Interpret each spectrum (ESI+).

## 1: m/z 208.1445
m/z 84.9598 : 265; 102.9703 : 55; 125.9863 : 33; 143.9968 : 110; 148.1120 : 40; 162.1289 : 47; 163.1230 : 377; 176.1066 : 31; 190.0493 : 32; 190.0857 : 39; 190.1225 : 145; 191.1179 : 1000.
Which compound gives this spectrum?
Peaks explained: 191.1179 C11H15N2O+, 163.1230 C10H15N2+. Ion formula C11H18N3O+; adduct and structure open. RT 2.6 min.

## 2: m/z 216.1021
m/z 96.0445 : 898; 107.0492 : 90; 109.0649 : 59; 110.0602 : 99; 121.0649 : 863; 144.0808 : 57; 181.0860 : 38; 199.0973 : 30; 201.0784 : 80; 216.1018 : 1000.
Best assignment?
Ion formula C13H14NO2+; adduct and structure open. RT 2.5 min.

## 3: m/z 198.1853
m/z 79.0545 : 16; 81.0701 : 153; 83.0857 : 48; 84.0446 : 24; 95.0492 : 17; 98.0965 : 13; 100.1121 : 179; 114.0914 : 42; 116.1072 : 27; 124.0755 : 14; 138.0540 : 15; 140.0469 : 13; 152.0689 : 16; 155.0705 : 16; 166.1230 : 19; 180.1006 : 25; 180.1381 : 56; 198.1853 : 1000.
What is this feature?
C12H24NO+; most likely C12H23NO as [M+H]+. No structure assigned. RT 2.5 min.

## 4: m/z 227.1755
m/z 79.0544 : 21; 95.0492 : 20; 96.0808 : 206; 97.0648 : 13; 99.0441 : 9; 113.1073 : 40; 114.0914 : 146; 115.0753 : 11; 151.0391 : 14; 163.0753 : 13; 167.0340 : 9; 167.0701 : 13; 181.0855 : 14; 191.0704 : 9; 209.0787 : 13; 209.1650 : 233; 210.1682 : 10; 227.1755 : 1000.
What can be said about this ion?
Ion formula C12H23N2O2+; adduct and structure open. RT 2.3 min.

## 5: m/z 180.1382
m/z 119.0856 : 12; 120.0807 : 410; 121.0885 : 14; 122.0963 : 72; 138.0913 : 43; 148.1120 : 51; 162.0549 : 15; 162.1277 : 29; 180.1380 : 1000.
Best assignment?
Ion formula C11H18NO+; adduct and structure open. RT 2.1 min.

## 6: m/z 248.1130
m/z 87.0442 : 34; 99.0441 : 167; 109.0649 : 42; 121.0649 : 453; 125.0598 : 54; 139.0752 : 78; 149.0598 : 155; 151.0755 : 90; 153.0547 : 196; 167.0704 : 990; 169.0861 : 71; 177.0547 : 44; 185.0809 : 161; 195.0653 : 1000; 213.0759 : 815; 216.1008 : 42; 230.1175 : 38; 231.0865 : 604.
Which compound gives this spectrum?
Fragment formulas: 195.0653 C10H11O4+, 167.0704 C9H11O3+. C10H18NO6+; most likely C10H14O6 as [M+NH4]+. No structure assigned. RT 2.5 min.

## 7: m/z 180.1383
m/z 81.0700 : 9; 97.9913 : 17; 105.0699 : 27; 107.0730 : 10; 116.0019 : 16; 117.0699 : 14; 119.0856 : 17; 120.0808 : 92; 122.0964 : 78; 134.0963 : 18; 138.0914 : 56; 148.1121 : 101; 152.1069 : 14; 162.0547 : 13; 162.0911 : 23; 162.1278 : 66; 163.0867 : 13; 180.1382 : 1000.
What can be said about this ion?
Ion formula C11H18NO+; adduct and structure open. Possibly formed in the source. RT 2.5 min.

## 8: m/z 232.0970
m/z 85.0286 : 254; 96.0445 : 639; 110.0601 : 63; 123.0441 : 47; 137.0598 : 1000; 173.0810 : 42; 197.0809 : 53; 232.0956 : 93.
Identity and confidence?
Ion formula C13H14NO3+; adduct and structure open. RT 2.2 min.

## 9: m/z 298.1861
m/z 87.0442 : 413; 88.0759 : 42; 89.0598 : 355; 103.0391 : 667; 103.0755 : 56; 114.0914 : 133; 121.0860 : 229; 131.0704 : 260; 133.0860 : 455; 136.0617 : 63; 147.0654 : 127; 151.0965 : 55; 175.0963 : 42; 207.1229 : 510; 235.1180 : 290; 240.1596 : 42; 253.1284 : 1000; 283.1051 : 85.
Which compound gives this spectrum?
C12H28NO7+; most likely C12H24O7 as [M+NH4]+. No structure assigned. Likely class: Carboxylic acids and derivatives. RT 2.5 min.
Candidates for C12H24O7 [M+NH4]+, with the chance of each: CCOC(=O)COCCOCCOCCOCCO, p=48%; something else, p=52%

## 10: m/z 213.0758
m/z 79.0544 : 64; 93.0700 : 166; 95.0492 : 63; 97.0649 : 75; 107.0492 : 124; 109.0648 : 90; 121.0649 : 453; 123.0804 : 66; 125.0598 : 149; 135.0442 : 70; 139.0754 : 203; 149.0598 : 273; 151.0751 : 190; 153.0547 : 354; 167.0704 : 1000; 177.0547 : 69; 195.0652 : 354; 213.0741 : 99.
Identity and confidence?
Level 3: related to the [M+H]+ ion of Hydroxyphenyllactic acid, O=C(O)C(O)Cc1ccc(O)cc1, with +CH2O (+30.0106 Da). Ion C10H13O5+, neutral C10H12O5. The formula is firmer than the structure. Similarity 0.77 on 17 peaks. Co-elutes with scan 6, which gives this ion as a fragment: possibly formed in the source. RT 2.6 min.

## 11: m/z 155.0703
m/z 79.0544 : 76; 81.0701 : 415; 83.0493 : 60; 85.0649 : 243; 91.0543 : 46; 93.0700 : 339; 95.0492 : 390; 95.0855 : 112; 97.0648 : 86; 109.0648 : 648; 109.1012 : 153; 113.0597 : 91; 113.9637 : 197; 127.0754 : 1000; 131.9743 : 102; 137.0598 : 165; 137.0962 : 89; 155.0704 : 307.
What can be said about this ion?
Ion formula C8H11O3+; adduct and structure open. RT 2.1 min.

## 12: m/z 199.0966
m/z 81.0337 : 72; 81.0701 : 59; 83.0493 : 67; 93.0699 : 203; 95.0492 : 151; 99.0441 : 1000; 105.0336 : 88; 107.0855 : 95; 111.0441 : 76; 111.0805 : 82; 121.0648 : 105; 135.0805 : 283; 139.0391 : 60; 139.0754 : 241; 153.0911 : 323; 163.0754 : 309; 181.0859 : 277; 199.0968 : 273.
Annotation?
Peaks explained: 163.0754 C10H11O2+, 153.0911 C9H13O2+, 99.0441 C5H7O2+. C10H15O4+; most likely C10H14O4 as [M+H]+. No structure assigned. RT 2.5 min.
Candidates for C10H14O4 [M+H]+, with the chance of each: 1-(2-methyl-5-oxooxolan-2-yl)pentane-1,4-dione, CC(=O)CCC(=O)C1(C)CCC(=O)O1, p=20%; something else, p=80%

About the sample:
Source given for the study: environmental samples
Acquired on: Q Exactive
Material: aerosol filter extract
Dataset: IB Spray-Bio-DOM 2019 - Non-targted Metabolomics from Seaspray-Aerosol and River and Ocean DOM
